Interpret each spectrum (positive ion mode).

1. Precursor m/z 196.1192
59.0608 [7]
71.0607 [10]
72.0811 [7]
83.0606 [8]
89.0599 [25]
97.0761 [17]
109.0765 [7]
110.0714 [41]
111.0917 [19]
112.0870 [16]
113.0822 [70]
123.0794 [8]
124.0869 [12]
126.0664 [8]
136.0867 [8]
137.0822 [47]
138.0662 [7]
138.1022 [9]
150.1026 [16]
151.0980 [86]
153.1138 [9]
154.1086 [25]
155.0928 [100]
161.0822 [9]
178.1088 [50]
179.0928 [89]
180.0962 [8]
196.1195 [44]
Ion formula C8H14N5O+; adduct and structure open. Estimated probability 0.98. Retention 466 s.
Fragment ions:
59.0608 = C2H7N2+ (loss of C6H7N3O)
71.0607 = C3H7N2+ (loss of C5H7N3O)
72.0811 = C4H10N+ (loss of C4H4N4O)
83.0606 = C4H7N2+ (loss of C4H7N3O)
97.0761 = C5H9N2+ (loss of C3H5N3O)
109.0765 = C6H9N2+ (loss of C2H5N3O)
110.0714 = C5H8N3+ (loss of C3H6N2O)
111.0917 = C6H11N2+ (loss of C2H3N3O)
112.0870 = C5H10N3+ (loss of C3H4N2O)
113.0822 = C4H9N4+ (loss of C4H5NO)
124.0869 = C6H10N3+ (loss of C2H4N2O)
126.0664 = C5H8N3O+ (loss of C3H6N2)
136.0867 = C7H10N3+ (loss of CH4N2O)
137.0822 = C6H9N4+ (loss of C2H5NO)
138.0662 = C6H8N3O+ (loss of C2H6N2)
138.1022 = C7H12N3+ (loss of CH2N2O)
151.0980 = C7H11N4+ (loss of CH3NO)
153.1138 = C7H13N4+ (loss of HNCO)
154.1086 = C6H12N5+ (loss of C2H2O)
155.0928 = C6H11N4O+ (loss of C2H3N)
161.0822 = C8H9N4+ (loss of H2O + NH3)
178.1088 = C8H12N5+ (loss of H2O)
179.0928 = C8H11N4O+ (loss of NH3)
196.1195 = precursor

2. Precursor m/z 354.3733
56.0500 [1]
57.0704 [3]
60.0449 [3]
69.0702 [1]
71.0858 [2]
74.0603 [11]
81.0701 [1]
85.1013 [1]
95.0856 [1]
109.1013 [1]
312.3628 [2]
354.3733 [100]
Ion C23H48NO+, likely [M+H]+ of C23H47NO; structure open. Estimated probability 0.77. Retention 432 s.
Fragment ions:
56.0500 = C3H6N+
57.0704 = C4H9+
60.0449 = C2H6NO+
69.0702 = C5H9+
71.0858 = C5H11+
74.0603 = C3H8NO+
81.0701 = C6H9+
85.1013 = C6H13+
95.0856 = C7H11+
109.1013 = C8H13+
312.3628 = C21H46N+ (loss of C2H2O)
354.3733 = precursor
Structure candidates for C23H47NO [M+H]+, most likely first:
0.13 CCCCCCCCCCCCCCCCCCCCCNC(C)=O (in silico)
0.06 N-icosyl-N-methylacetamide, CCCCCCCCCCCCCCCCCCCCN(C)C(C)=O
0.81 something else

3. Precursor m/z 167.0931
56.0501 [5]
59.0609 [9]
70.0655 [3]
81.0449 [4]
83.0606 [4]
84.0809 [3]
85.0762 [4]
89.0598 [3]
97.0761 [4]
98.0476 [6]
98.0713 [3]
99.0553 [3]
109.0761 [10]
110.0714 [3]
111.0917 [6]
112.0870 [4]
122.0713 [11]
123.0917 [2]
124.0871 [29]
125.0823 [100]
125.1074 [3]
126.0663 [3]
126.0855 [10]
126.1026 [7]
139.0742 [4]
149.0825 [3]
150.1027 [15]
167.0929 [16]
Ion C7H11N4O+, likely [M+H]+ of C7H10N4O; structure open. Likely class: Organonitrogen compounds. Estimated probability 0.92. Retention 447 s.
Fragment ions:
56.0501 = C3H6N+ (loss of C4H5N3O)
59.0609 = C2H7N2+ (loss of C5H4N2O)
109.0761 = C6H9N2+ (loss of CH2N2O)
111.0917 = C6H11N2+ (loss of CN2O)
112.0870 = C5H10N3+ (loss of C2HNO)
122.0713 = C6H8N3+ (loss of CH3NO)
124.0871 = C6H10N3+ (loss of HNCO)
125.0823 = C5H9N4+ (loss of C2H2O)
167.0929 = precursor
Structure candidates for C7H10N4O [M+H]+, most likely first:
0.06 CC(=O)Nc1nc(C)nc(C)n1 (in silico)
0.05 CC(=O)Nc1nnc(C)c(C)n1 (in silico)
0.04 N-[6-(methylamino)pyrimidin-4-yl]acetamide, CNc1cc(NC(C)=O)ncn1
0.85 something else

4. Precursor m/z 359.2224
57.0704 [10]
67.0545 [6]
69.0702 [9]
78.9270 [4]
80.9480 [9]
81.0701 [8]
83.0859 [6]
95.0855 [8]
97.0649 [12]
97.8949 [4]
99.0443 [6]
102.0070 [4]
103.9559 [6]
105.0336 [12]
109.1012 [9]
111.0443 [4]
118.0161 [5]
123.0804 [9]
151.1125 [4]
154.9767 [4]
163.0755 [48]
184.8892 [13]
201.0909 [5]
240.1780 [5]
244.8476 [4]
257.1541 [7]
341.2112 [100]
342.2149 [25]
Ion formula C22H31O4+; adduct and structure open. Estimated probability 1.00. Retention 391 s.
Fragment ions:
57.0704 = C4H9+
67.0545 = C5H7+
69.0702 = C5H9+
81.0701 = C6H9+
83.0859 = C6H11+
95.0855 = C7H11+
97.0649 = C6H9O+
99.0443 = C5H7O2+
105.0336 = C7H5O+
109.1012 = C8H13+
111.0443 = C6H7O2+
123.0804 = C8H11O+
151.1125 = C10H15O+
163.0755 = C10H11O2+ (loss of C12H20O2)
201.0909 = C13H13O2+ (loss of C9H18O2)
257.1541 = C17H21O2+ (loss of C5H10O2)
341.2112 = C22H29O3+ (loss of H2O)

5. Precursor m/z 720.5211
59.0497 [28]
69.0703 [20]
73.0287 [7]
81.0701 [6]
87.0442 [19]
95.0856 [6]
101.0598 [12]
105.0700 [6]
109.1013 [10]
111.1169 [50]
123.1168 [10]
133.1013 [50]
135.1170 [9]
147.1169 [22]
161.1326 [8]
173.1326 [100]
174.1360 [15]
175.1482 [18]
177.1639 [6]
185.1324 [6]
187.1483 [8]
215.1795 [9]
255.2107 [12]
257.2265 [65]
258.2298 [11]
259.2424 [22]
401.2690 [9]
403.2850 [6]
Ion C45H70NO6+, likely [M+NH4]+ of C45H66O6; structure open. Likely class: Prenol lipids. Estimated probability 0.92. Retention 406 s.
Fragment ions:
59.0497 = C3H7O+
69.0703 = C5H9+
73.0287 = C3H5O2+
81.0701 = C6H9+
87.0442 = C4H7O2+
95.0856 = C7H11+
101.0598 = C5H9O2+
105.0700 = C8H9+
109.1013 = C8H13+
111.1169 = C8H15+
123.1168 = C9H15+
133.1013 = C10H13+
135.1170 = C10H15+
147.1169 = C11H15+
161.1326 = C12H17+
173.1326 = C13H17+
175.1482 = C13H19+
177.1639 = C13H21+
185.1324 = C14H17+
187.1483 = C14H19+
215.1795 = C16H23+
255.2107 = C19H27+
257.2265 = C19H29+
259.2424 = C19H31+
401.2690 = C25H37O4+
403.2850 = C25H39O4+
Structure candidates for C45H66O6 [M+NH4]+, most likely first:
0.10 CC(C)C1=CCC2C(=C1)CCC1C(C)(C(=O)OCC(CO)(CO)COC(=O)C3(C)CCCC4(C)c5ccc(C(C)C)cc5CCC34)CCCC21C (in silico)
0.90 something else

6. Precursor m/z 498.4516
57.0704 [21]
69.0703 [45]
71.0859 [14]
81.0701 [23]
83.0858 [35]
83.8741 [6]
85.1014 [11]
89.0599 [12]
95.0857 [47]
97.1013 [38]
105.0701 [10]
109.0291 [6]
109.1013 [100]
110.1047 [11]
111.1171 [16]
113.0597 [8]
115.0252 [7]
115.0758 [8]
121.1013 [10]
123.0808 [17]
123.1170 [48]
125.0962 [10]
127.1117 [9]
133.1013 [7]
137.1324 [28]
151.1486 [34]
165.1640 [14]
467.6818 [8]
Tentative composition C30H60NO4+. Estimated probability 0.61. Retention 426 s.
Fragment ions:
57.0704 = C4H9+
69.0703 = C5H9+
71.0859 = C5H11+
81.0701 = C6H9+
83.0858 = C6H11+
85.1014 = C6H13+
95.0857 = C7H11+
97.1013 = C7H13+
105.0701 = C8H9+
109.0291 = C6H5O2+
109.1013 = C8H13+
111.1171 = C8H15+
113.0597 = C6H9O2+
115.0758 = C6H11O2+
121.1013 = C9H13+
123.0808 = C8H11O+
123.1170 = C9H15+
125.0962 = C8H13O+
127.1117 = C8H15O+
133.1013 = C10H13+
137.1324 = C10H17+
151.1486 = C11H19+
165.1640 = C12H21+

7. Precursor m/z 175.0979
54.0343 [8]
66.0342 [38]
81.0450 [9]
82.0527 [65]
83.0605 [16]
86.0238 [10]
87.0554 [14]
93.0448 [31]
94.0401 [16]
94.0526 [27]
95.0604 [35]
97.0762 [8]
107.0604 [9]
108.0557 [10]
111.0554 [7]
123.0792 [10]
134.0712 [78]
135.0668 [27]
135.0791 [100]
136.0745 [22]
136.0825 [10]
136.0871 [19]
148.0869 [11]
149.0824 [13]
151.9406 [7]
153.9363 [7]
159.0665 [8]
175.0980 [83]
Ion formula C9H11N4+; adduct and structure open. Estimated probability 1.00. Retention 477 s.
Fragment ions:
54.0343 = C3H4N+ (loss of C6H7N3)
66.0342 = C4H4N+ (loss of C5H7N3)
81.0450 = C4H5N2+ (loss of C5H6N2)
83.0605 = C4H7N2+ (loss of C5H4N2)
93.0448 = C5H5N2+ (loss of C4H6N2)
94.0401 = C4H4N3+ (loss of C5H7N)
94.0526 = C5H6N2+•
95.0604 = C5H7N2+ (loss of C4H4N2)
97.0762 = C5H9N2+ (loss of C4H2N2)
107.0604 = C6H7N2+ (loss of C3H4N2)
108.0557 = C5H6N3+ (loss of C4H5N)
123.0792 = C6H9N3+•
134.0712 = C7H8N3+ (loss of C2H3N)
135.0668 = C6H7N4+ (loss of C3H4)
135.0791 = C7H9N3+•
136.0871 = C7H10N3+ (loss of C2HN)
148.0869 = C8H10N3+ (loss of HCN)
149.0824 = C7H9N4+ (loss of C2H2)
159.0665 = C8H7N4+ (loss of CH4)
175.0980 = precursor

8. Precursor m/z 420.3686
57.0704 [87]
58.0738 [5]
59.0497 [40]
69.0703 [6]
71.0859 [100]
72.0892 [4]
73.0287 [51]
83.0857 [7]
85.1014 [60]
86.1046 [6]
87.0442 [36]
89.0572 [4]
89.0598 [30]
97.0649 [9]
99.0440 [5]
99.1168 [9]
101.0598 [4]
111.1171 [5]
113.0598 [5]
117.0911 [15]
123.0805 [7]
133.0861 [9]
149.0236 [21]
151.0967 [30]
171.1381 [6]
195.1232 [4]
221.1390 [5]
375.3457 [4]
Ion C23H50NO5+, likely [M+NH4]+ of C23H46O5; structure open. Estimated probability 0.94. Retention 442 s.
Fragment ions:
57.0704 = C4H9+
59.0497 = C3H7O+
69.0703 = C5H9+
71.0859 = C5H11+
73.0287 = C3H5O2+
83.0857 = C6H11+
85.1014 = C6H13+
87.0442 = C4H7O2+
97.0649 = C6H9O+
99.0440 = C5H7O2+
99.1168 = C7H15+
111.1171 = C8H15+
113.0598 = C6H9O2+
117.0911 = C6H13O2+
123.0805 = C8H11O+
151.0967 = C6H15O4+
171.1381 = C10H19O2+
195.1232 = C8H19O5+

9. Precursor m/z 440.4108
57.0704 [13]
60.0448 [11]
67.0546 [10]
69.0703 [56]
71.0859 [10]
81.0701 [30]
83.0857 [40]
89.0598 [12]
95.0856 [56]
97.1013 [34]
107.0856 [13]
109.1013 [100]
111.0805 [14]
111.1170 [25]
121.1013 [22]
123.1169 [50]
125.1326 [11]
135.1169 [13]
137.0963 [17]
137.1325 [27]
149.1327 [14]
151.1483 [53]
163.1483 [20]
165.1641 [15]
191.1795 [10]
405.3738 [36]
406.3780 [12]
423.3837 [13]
Ion formula C27H54NO3+; adduct and structure open. Estimated probability 0.98. Retention 420 s.
Fragment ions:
57.0704 = C4H9+
67.0546 = C5H7+
69.0703 = C5H9+
71.0859 = C5H11+
81.0701 = C6H9+
83.0857 = C6H11+
95.0856 = C7H11+
97.1013 = C7H13+
107.0856 = C8H11+
109.1013 = C8H13+
111.0805 = C7H11O+
111.1170 = C8H15+
121.1013 = C9H13+
123.1169 = C9H15+
125.1326 = C9H17+
135.1169 = C10H15+
137.0963 = C9H13O+
137.1325 = C10H17+
149.1327 = C11H17+
151.1483 = C11H19+
163.1483 = C12H19+
165.1641 = C12H21+
191.1795 = C14H23+
405.3738 = C27H49O2+ (loss of H2O + NH3)
423.3837 = C27H51O3+ (loss of NH3)

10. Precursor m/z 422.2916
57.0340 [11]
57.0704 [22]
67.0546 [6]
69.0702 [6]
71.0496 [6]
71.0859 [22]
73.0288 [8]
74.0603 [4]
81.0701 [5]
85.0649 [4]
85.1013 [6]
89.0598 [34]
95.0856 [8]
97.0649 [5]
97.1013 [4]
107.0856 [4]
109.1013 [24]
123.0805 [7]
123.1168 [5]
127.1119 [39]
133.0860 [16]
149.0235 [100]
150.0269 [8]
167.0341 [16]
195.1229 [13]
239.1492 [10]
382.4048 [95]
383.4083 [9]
Ion C24H40NO5+, likely [M+NH4]+ of C24H36O5; structure open. Likely class: Benzene and substituted derivatives. Estimated probability 0.93. Retention 401 s.
Fragment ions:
57.0340 = C3H5O+
57.0704 = C4H9+
67.0546 = C5H7+
69.0702 = C5H9+
71.0496 = C4H7O+
71.0859 = C5H11+
73.0288 = C3H5O2+
81.0701 = C6H9+
85.0649 = C5H9O+
85.1013 = C6H13+
95.0856 = C7H11+
97.0649 = C6H9O+
107.0856 = C8H11+
109.1013 = C8H13+
123.0805 = C8H11O+
123.1168 = C9H15+
127.1119 = C8H15O+
149.0235 = C8H5O3+
167.0341 = C8H7O4+
195.1229 = C8H19O5+

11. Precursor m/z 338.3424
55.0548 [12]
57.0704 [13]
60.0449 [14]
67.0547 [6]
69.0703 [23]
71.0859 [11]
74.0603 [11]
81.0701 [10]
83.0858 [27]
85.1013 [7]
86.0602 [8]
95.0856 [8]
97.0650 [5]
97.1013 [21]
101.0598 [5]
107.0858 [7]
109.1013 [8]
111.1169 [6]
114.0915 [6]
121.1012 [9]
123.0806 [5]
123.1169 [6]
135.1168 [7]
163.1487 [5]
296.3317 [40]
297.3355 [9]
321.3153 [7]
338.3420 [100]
Ion C22H44NO+, likely [M+H]+ of C22H43NO; structure open. Estimated probability 0.72. Retention 445 s.
Fragment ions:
55.0548 = C4H7+
57.0704 = C4H9+
60.0449 = C2H6NO+
67.0547 = C5H7+
69.0703 = C5H9+
71.0859 = C5H11+
74.0603 = C3H8NO+
81.0701 = C6H9+
83.0858 = C6H11+
85.1013 = C6H13+
86.0602 = C4H8NO+
95.0856 = C7H11+
97.0650 = C6H9O+
97.1013 = C7H13+
107.0858 = C8H11+
109.1013 = C8H13+
111.1169 = C8H15+
114.0915 = C6H12NO+
121.1012 = C9H13+
123.0806 = C8H11O+
123.1169 = C9H15+
135.1168 = C10H15+
163.1487 = C12H19+ (loss of C10H25NO)
296.3317 = C20H42N+ (loss of C2H2O)
321.3153 = C22H41O+ (loss of NH3)
338.3420 = precursor

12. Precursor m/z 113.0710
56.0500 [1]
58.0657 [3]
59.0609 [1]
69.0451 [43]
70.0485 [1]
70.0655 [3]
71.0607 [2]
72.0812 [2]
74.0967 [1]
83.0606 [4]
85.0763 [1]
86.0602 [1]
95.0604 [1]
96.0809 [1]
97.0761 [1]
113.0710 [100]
Ion formula C5H9N2O+; adduct and structure open. Estimated probability 1.00. Retention 486 s.
Fragment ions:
58.0657 = C3H8N+ (loss of C2HNO)
69.0451 = C3H5N2+ (loss of C2H4O)
70.0655 = C4H8N+ (loss of HNCO)
71.0607 = C3H7N2+ (loss of C2H2O)
83.0606 = C4H7N2+ (loss of CH2O)
113.0710 = precursor

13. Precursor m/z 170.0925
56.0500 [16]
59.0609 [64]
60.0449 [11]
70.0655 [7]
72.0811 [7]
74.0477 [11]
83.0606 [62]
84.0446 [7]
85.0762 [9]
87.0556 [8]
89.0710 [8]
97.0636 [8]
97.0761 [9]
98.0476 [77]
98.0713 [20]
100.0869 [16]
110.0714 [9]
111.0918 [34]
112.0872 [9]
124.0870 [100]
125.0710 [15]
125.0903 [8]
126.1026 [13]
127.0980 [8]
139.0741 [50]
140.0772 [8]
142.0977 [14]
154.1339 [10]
Ion C7H12N3O2+, likely [M+H]+ of C7H11N3O2; structure open. Estimated probability 0.76. Retention 458 s.
Fragment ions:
56.0500 = C3H6N+ (loss of C4H6N2O2)
59.0609 = C2H7N2+ (loss of C5H5NO2)
60.0449 = C2H6NO+ (loss of C5H6N2O)
70.0655 = C4H8N+ (loss of C3H4N2O2)
72.0811 = C4H10N+ (loss of C3H2N2O2)
83.0606 = C4H7N2+ (loss of C3H5NO2)
84.0446 = C4H6NO+ (loss of C3H6N2O)
85.0762 = C4H9N2+ (loss of C3H3NO2)
87.0556 = C3H7N2O+ (loss of C4H5NO)
89.0710 = C3H9N2O+ (loss of C4H3NO)
97.0761 = C5H9N2+ (loss of C2H3NO2)
98.0713 = C4H8N3+ (loss of C3H4O2)
100.0869 = C4H10N3+ (loss of C3H2O2)
110.0714 = C5H8N3+ (loss of C2H4O2)
111.0918 = C6H11N2+ (loss of CHNO2)
112.0872 = C5H10N3+ (loss of C2H2O2)
124.0870 = C6H10N3+ (loss of CH2O2)
125.0710 = C6H9N2O+ (loss of CH3NO)
126.1026 = C6H12N3+ (loss of CO2)
139.0741 = C6H9N3O+•
142.0977 = C6H12N3O+ (loss of CO)

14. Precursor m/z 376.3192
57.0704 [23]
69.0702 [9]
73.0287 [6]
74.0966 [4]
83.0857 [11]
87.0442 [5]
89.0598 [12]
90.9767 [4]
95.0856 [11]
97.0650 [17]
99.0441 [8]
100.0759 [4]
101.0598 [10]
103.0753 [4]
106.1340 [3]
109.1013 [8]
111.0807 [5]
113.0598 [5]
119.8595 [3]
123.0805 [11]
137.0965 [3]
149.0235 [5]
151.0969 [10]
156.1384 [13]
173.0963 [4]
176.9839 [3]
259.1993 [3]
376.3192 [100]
Ion formula C22H43NNaO2+; adduct and structure open. Another ion of the same compound would help confirm this. Estimated probability 0.91. Retention 389 s.
Fragment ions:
57.0704 = C4H9+
69.0702 = C5H9+
73.0287 = C3H5O2+
74.0966 = C4H12N+
83.0857 = C6H11+
87.0442 = C4H7O2+
95.0856 = C7H11+
97.0650 = C6H9O+
99.0441 = C5H7O2+
100.0759 = C5H10NO+
101.0598 = C5H9O2+
103.0753 = C5H11O2+
109.1013 = C8H13+
111.0807 = C7H11O+
113.0598 = C6H9O2+
123.0805 = C8H11O+
137.0965 = C9H13O+
156.1384 = C9H18NO+
376.3192 = precursor

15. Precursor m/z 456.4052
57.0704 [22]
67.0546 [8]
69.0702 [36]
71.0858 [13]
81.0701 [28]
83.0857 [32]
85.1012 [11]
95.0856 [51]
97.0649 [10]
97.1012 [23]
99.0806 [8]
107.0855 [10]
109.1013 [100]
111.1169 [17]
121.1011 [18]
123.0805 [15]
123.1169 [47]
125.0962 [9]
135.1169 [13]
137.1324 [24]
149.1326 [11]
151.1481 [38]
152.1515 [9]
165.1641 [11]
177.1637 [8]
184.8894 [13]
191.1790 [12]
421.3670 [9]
Ion formula C27H54NO4+; adduct and structure open. Estimated probability 0.99. Retention 388 s.
Fragment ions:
57.0704 = C4H9+
67.0546 = C5H7+
69.0702 = C5H9+
71.0858 = C5H11+
81.0701 = C6H9+
83.0857 = C6H11+
85.1012 = C6H13+
95.0856 = C7H11+
97.0649 = C6H9O+
97.1012 = C7H13+
99.0806 = C6H11O+
107.0855 = C8H11+
109.1013 = C8H13+
111.1169 = C8H15+
121.1011 = C9H13+
123.0805 = C8H11O+
123.1169 = C9H15+
125.0962 = C8H13O+
135.1169 = C10H15+
137.1324 = C10H17+
149.1326 = C11H17+
151.1481 = C11H19+
165.1641 = C12H21+
177.1637 = C13H21+
191.1790 = C14H23+
421.3670 = C27H49O3+ (loss of H2O + NH3)

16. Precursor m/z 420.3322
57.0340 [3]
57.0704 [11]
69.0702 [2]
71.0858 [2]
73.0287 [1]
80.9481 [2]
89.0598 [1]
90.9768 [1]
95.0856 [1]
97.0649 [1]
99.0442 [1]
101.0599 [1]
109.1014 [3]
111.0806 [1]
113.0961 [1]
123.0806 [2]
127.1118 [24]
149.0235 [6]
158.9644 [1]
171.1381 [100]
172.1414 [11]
Ion C22H46NO6+, likely [M+NH4]+ of C22H42O6; structure open. Estimated probability 0.94. Retention 392 s.
Fragment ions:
57.0704 = C4H9+
127.1118 = C8H15O+
171.1381 = C10H19O2+
Structure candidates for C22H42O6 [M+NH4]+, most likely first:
0.19 2-[2-(2-octanoyloxyethoxy)ethoxy]ethyl octanoate, CCCCCCCC(=O)OCCOCCOCCOC(=O)CCCCCCC
0.04 Triethylene glycol bis(2-ethylhexanoate), CCCCC(CC)C(=O)OCCOCCOCCOC(=O)C(CC)CCCC
0.77 something else

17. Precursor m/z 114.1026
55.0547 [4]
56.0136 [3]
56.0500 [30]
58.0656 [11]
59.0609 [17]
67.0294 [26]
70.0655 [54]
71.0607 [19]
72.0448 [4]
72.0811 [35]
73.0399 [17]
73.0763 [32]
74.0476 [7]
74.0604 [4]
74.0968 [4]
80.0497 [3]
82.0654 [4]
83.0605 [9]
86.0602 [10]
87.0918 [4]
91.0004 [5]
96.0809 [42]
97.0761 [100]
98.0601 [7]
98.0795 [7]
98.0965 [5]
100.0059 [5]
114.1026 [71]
Ion formula C5H12N3+; adduct and structure open. Estimated probability 1.00. Retention 464 s.
Fragment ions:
55.0547 = C4H7+ (loss of CH5N3)
56.0500 = C3H6N+ (loss of C2H6N2)
58.0656 = C3H8N+ (loss of C2H4N2)
59.0609 = C2H7N2+ (loss of C3H5N)
70.0655 = C4H8N+ (loss of CH4N2)
71.0607 = C3H7N2+ (loss of C2H5N)
72.0811 = C4H10N+ (loss of CH2N2)
73.0763 = C3H9N2+ (loss of C2H3N)
74.0968 = C4H12N+ (loss of CN2)
83.0605 = C4H7N2+ (loss of CH5N)
97.0761 = C5H9N2+ (loss of NH3)
114.1026 = precursor

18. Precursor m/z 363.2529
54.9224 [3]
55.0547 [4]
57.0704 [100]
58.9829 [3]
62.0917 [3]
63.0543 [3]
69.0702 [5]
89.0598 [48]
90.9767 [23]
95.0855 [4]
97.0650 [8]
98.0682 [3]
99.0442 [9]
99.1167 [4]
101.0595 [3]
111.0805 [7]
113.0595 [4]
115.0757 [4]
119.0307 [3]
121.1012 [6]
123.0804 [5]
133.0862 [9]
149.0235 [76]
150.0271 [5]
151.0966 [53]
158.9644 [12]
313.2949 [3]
Ion C22H35O4+, likely [M+H]+ of C22H34O4; structure open. Estimated probability 0.93. Retention 418 s.
Fragment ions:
57.0704 = C4H9+
69.0702 = C5H9+
95.0855 = C7H11+
97.0650 = C6H9O+
99.0442 = C5H7O2+
99.1167 = C7H15+
111.0805 = C7H11O+
115.0757 = C6H11O2+
121.1012 = C9H13+
123.0804 = C8H11O+
149.0235 = C8H5O3+
151.0966 = C6H15O4+
Structure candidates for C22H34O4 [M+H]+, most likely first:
0.25 Diisoheptyl phthalate, CC(C)CCCCOC(=O)c1ccccc1C(=O)OCCCCC(C)C
0.10 Diheptyl phthalate, CCCCCCCOC(=O)c1ccccc1C(=O)OCCCCCCC
0.03 bis(2-ethylpentyl) benzene-1,2-dicarboxylate, CCCC(CC)COC(=O)c1ccccc1C(=O)OCC(CC)CCC
0.03 bis(2,4-dimethylpentan-3-yl) benzene-1,2-dicarboxylate, CC(C)C(OC(=O)c1ccccc1C(=O)OC(C(C)C)C(C)C)C(C)C
0.03 bis(3-ethylpentan-3-yl) benzene-1,2-dicarboxylate, CCC(CC)(CC)OC(=O)c1ccccc1C(=O)OC(CC)(CC)CC
0.56 something else

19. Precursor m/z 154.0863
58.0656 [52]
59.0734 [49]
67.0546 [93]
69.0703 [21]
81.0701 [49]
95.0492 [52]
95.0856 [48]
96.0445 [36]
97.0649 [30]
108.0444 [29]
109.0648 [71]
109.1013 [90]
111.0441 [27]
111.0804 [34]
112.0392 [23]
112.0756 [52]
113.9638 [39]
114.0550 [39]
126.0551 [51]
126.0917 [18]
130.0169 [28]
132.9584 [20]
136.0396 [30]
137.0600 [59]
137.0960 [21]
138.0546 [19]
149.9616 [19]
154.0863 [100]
Ion formula C8H12NO2+; adduct and structure open. Estimated probability 0.99. Retention 545 s.
Fragment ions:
58.0656 = C3H8N+ (loss of C5H4O2)
67.0546 = C5H7+ (loss of C3H5NO2)
69.0703 = C5H9+ (loss of C3H3NO2)
81.0701 = C6H9+ (loss of C2H3NO2)
95.0492 = C6H7O+ (loss of C2H5NO)
95.0856 = C7H11+ (loss of CHNO2)
96.0445 = C5H6NO+ (loss of C3H6O)
97.0649 = C6H9O+ (loss of C2H3NO)
108.0444 = C6H6NO+ (loss of C2H6O)
109.0648 = C7H9O+ (loss of CH3NO)
111.0441 = C6H7O2+ (loss of C2H5N)
111.0804 = C7H11O+ (loss of HNCO)
112.0392 = C5H6NO2+ (loss of C3H6)
112.0756 = C6H10NO+ (loss of C2H2O)
114.0550 = C5H8NO2+ (loss of C3H4)
126.0551 = C6H8NO2+ (loss of C2H4)
126.0917 = C7H12NO+ (loss of CO)
137.0600 = C8H9O2+ (loss of NH3)
138.0546 = C7H8NO2+ (loss of CH4)
154.0863 = precursor

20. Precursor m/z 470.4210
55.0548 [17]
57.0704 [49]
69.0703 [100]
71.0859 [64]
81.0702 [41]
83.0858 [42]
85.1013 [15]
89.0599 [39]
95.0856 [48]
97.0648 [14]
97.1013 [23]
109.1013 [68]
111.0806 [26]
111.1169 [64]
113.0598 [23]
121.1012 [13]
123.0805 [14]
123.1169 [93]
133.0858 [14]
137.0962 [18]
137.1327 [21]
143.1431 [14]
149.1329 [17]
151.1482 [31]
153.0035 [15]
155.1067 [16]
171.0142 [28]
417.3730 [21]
Ion C28H56NO4+, likely [M+NH4]+ of C28H52O4; structure open. Estimated probability 0.95. Retention 410 s.
Fragment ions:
55.0548 = C4H7+
57.0704 = C4H9+
69.0703 = C5H9+
71.0859 = C5H11+
81.0702 = C6H9+
83.0858 = C6H11+
85.1013 = C6H13+
95.0856 = C7H11+
97.0648 = C6H9O+
97.1013 = C7H13+
109.1013 = C8H13+
111.0806 = C7H11O+
111.1169 = C8H15+
113.0598 = C6H9O2+
121.1012 = C9H13+
123.0805 = C8H11O+
123.1169 = C9H15+
137.0962 = C9H13O+
137.1327 = C10H17+
143.1431 = C9H19O+
149.1329 = C11H17+
151.1482 = C11H19+
155.1067 = C9H15O2+
417.3730 = C28H49O2+ (loss of 2 H2O + NH3)

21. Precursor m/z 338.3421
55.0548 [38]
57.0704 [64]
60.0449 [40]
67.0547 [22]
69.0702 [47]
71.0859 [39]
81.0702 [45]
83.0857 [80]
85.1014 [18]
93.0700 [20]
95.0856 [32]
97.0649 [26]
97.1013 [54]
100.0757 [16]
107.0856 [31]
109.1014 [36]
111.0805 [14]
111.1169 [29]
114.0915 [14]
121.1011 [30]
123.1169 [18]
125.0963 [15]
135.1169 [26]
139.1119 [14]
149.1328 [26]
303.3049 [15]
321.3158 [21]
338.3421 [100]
[M+H]+ of C22H43NO. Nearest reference: FA 22:1 amide; the fit is partial. The chain is known only by its carbons and double bonds. Retention 410 s.
Fragment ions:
55.0548 = C4H7+
57.0704 = C4H9+
67.0547 = C5H7+
69.0702 = C5H9+
71.0859 = C5H11+
81.0702 = C6H9+
83.0857 = C6H11+
85.1014 = C6H13+
93.0700 = C7H9+
95.0856 = C7H11+
97.0649 = C6H9O+
97.1013 = C7H13+
100.0757 = C5H10NO+
107.0856 = C8H11+
109.1014 = C8H13+
111.0805 = C7H11O+
111.1169 = C8H15+
114.0915 = C6H12NO+
121.1011 = C9H13+
123.1169 = C9H15+
125.0963 = C8H13O+
135.1169 = C10H15+
139.1119 = C9H15O+ (loss of C13H29N)
149.1328 = C11H17+ (loss of C11H27NO)
303.3049 = C22H39+ (loss of H2O + NH3)
321.3158 = C22H41O+ (loss of NH3)
338.3421 = precursor

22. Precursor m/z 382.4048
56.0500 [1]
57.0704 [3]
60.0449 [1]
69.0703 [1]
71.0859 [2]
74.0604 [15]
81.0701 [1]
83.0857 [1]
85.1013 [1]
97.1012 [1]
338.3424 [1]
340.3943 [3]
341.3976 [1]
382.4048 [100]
Ion formula C25H52NO+; adduct and structure open. Likely class: Carboxylic acids and derivatives. Estimated probability 1.00. Retention 404 s.
Fragment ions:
56.0500 = C3H6N+
57.0704 = C4H9+
60.0449 = C2H6NO+
69.0703 = C5H9+
71.0859 = C5H11+
74.0604 = C3H8NO+
81.0701 = C6H9+
83.0857 = C6H11+
85.1013 = C6H13+
97.1012 = C7H13+
338.3424 = C22H44NO+ (loss of C3H8)
340.3943 = C23H50N+ (loss of C2H2O)
382.4048 = precursor

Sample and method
Instrument: Q Exactive
Sample: method: no injection blank; run type: blank
Tags: Human milk, Breastmilk
